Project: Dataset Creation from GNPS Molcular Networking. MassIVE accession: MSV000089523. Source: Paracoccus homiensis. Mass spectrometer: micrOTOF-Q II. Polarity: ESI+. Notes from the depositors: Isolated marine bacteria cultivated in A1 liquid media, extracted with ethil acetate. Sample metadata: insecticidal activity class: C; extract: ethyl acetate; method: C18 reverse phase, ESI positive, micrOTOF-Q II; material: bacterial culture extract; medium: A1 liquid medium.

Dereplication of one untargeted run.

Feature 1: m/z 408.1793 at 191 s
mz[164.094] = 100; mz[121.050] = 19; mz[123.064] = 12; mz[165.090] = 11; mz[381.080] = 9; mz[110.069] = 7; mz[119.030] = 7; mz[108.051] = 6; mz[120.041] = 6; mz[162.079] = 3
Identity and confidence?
Best formula C17H22FN7O4 as [M+H]+; not identified further.

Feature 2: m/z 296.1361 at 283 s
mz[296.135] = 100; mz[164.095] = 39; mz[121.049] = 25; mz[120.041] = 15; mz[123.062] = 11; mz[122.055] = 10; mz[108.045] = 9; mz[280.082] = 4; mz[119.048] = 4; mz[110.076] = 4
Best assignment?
[M+H]+ of C12H17N5O4: N6,N6-Dimethyladenosine, CN(C)c1ncnc2c1ncn2C1OC(CO)C(O)C1O, or an isomer much like it.
Structure candidates for C12H17N5O4 [M+H]+, most likely first: N6,N6-Dimethyladenosine, CN(C)c1ncnc2c1ncn2C1OC(CO)C(O)C1O (0.46) | none of these (0.54)

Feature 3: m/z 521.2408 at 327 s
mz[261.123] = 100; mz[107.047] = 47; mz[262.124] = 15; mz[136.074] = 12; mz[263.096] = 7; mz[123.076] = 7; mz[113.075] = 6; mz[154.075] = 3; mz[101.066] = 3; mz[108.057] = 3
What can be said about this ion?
Ion formula C28H33N4O6+; adduct and structure open. Class: Carboxylic acids and derivatives.

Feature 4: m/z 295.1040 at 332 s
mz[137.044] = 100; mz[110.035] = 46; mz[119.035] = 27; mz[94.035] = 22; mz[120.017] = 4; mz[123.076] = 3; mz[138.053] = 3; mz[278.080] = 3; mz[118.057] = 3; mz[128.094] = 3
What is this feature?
Ion C12H15N4O5+, likely [M+H]+ of C12H14N4O5; structure open.

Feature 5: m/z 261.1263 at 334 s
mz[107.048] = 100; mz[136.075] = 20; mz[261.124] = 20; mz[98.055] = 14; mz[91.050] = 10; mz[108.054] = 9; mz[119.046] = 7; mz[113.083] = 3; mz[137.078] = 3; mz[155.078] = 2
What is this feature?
[M+H]+ of C14H16N2O3: cyclo(tyrosyl-prolyl), O=C1NC(Cc2ccc(O)cc2)C(=O)N2CCCC12, or an isomer much like it. Class: Carboxylic acids and derivatives.
Structure candidates for C14H16N2O3 [M+H]+, most likely first: cyclo(tyrosyl-prolyl), O=C1NC(Cc2ccc(O)cc2)C(=O)N2CCCC12 (0.99) | none of these (0.01)

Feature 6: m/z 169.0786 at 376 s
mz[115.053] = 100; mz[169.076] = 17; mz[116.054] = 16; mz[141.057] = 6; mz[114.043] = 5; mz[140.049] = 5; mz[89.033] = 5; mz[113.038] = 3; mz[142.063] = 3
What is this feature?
Ion C11H9N2+, likely [M+H]+ of C11H8N2; structure open. Class: Indoles and derivatives.
Structure candidates for C11H8N2 [M+H]+, most likely first: Norharman, c1ccc2c(c1)[nH]c1cnccc12 (0.06) | Carboline, c1ccc2c(c1)[nH]c1ncccc12 (0.05) | none of these (0.89)

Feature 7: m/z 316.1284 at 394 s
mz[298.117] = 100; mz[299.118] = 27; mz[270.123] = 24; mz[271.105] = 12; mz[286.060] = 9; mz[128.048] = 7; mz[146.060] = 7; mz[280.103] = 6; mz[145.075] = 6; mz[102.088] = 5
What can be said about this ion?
Ion C16H18N3O4+, likely [M+H]+ of C16H17N3O4; structure open.
Structure candidates for C16H17N3O4 [M+H]+, most likely first: Asperochramide D, O=C1NC(CC2(O)C(=O)Nc3ccccc32)C(=O)N2CCCC12 (0.19) | O=C1C2CCCN2C(=O)C2(O)CC3(O)c4ccccc4NC3N12 (in silico) (0.03) | O=C1C2C(O)C3(O)c4ccccc4NC3N2C(=O)C2CCCN12 (in silico) (0.03) | none of these (0.75)

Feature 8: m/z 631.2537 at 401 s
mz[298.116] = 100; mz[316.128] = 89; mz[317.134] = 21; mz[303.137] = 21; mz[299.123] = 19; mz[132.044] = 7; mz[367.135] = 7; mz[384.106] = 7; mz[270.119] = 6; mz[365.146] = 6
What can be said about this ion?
Ion formula C32H35N6O8+; adduct and structure open.

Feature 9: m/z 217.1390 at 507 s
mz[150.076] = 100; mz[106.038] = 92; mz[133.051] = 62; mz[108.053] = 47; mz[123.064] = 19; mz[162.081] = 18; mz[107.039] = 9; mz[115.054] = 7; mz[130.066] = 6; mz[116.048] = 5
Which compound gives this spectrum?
Unassigned.

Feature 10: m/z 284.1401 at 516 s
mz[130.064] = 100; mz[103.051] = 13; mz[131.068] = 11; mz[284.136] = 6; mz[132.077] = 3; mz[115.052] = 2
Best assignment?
C16H17N3O2, seen as [M+H]+. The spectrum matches cyclo(L-Trp-L-Pro), C12CCCN1C(=O)C(Cc1c[nH]c3ccccc13)NC2=O (MSI level 2). Class: Carboxylic acids and derivatives.

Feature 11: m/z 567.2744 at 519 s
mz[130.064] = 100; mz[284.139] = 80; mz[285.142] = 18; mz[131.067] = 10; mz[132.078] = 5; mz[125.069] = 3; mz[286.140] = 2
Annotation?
Ion formula C32H35N6O4+; adduct and structure open. Class: Carboxylic acids and derivatives.

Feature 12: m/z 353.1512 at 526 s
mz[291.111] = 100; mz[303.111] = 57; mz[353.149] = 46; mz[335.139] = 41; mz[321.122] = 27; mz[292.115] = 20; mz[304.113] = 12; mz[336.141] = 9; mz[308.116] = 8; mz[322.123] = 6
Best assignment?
Ion C20H21N2O4+, likely [M+H]+ of C20H20N2O4; structure open.

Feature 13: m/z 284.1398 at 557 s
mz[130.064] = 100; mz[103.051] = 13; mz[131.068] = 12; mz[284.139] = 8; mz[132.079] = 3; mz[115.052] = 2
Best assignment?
[M+H]+, C16H17N3O2, N1C(=O)C2CCCN2C(=O)C1Cc1c[nH]c2ccccc12, cyclo(L-Trp-L-Pro) [level 2]. Compound class: Organic acids and derivatives > Carboxylic acids and derivatives.

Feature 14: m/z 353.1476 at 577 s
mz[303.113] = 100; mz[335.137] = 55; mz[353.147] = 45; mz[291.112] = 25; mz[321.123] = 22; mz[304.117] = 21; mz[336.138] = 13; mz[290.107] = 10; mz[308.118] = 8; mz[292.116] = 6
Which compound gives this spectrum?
Ion C20H21N2O4+, likely [M+H]+ of C20H20N2O4; structure open.

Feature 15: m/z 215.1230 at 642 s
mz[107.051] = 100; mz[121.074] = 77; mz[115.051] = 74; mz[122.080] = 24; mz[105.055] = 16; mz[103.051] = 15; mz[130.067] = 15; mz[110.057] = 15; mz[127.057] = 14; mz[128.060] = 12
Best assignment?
Unknown.

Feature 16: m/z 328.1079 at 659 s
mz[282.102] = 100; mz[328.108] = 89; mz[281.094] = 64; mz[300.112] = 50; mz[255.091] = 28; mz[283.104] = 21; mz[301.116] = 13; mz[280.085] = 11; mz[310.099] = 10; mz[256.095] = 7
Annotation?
Ion C20H14N3O2+, likely [M+H]+ of C20H13N3O2; structure open.
Structure candidates for C20H13N3O2 [M+H]+, most likely first: 1-(1H-indol-3-yl)-9H-pyrido[3,4-b]indole-3-carboxylic acid, O=C(O)c1cc2c([nH]c3ccccc32)c(-c2c[nH]c3ccccc23)n1 (0.45) | Bisindolylmaleimide, O=C1N=C(O)C(c2c[nH]c3ccccc23)=C1c1c[nH]c2ccccc12 (0.07) | 5,8-diphenylpyrido[3,4-d]pyridazine-7-carboxylic acid, O=C(O)c1nc(-c2ccccc2)c2cnncc2c1-c1ccccc1 (0.05) | O=C1NC(O)c2c1c1c3ccccc3[nH]c1c1[nH]c3ccccc3c21 (0.03) | none of these (0.40)

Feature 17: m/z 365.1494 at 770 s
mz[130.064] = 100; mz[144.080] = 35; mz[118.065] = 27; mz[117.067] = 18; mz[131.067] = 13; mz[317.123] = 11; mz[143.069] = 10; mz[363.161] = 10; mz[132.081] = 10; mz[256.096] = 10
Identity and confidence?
Ion C21H21N2O4+, likely [M+H]+ of C21H20N2O4; structure open.

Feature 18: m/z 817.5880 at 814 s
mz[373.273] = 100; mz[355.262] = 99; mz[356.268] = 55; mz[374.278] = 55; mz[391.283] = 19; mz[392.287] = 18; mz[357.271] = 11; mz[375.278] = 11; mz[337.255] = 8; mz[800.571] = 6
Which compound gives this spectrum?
Ion formula C48H81O10+; adduct and structure open. Class: Steroids and steroid derivatives.
Structure candidates for C24H40O5 [2M+H]+, most likely first: cholic acid, CC(CCC(=O)O)C1CCC2C3C(O)CC4CC(O)CCC4(C)C3CC(O)C12C (0.30) | none of these (0.70)

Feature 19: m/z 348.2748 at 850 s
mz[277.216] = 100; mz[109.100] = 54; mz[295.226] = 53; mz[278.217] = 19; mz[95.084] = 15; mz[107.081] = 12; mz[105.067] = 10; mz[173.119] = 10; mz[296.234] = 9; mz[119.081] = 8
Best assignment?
Ion C18H38NO5+, likely [M+NH4]+ of C18H34O5; structure open.

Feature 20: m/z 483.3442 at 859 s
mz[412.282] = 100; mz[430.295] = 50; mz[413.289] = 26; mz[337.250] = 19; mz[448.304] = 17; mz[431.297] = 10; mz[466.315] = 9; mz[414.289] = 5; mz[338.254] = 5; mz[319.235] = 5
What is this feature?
[M+NH4]+ of C26H43NO6: glycocholic acid, CC(CCC(=O)NCC(=O)O)C1CCC2C3C(O)CC4CC(O)CCC4(C)C3CC(O)C12C, or an isomer much like it. Class: Steroids and steroid derivatives.
Structure candidates for C26H43NO6 [M+NH4]+, most likely first: glycocholic acid, CC(CCC(=O)NCC(=O)O)C1CCC2C3C(O)CC4CC(O)CCC4(C)C3CC(O)C12C (0.36) | CC(CCC(=O)NCC(=O)O)C1CCC2C3(O)CCC4CC(O)CCC4(C)C3CC(O)C12C (0.15) | glycohyocholic acid, CC(CCC(=O)NCC(=O)O)C1CCC2C3C(O)C(O)C4CC(O)CCC4(C)C3CCC12C (0.13) | CC(CCC(=O)NCC(=O)O)C1CCC2C3CC(O)C4CC(O)CCC4(C)C3CC(O)C12C (0.12) | none of these (0.24)
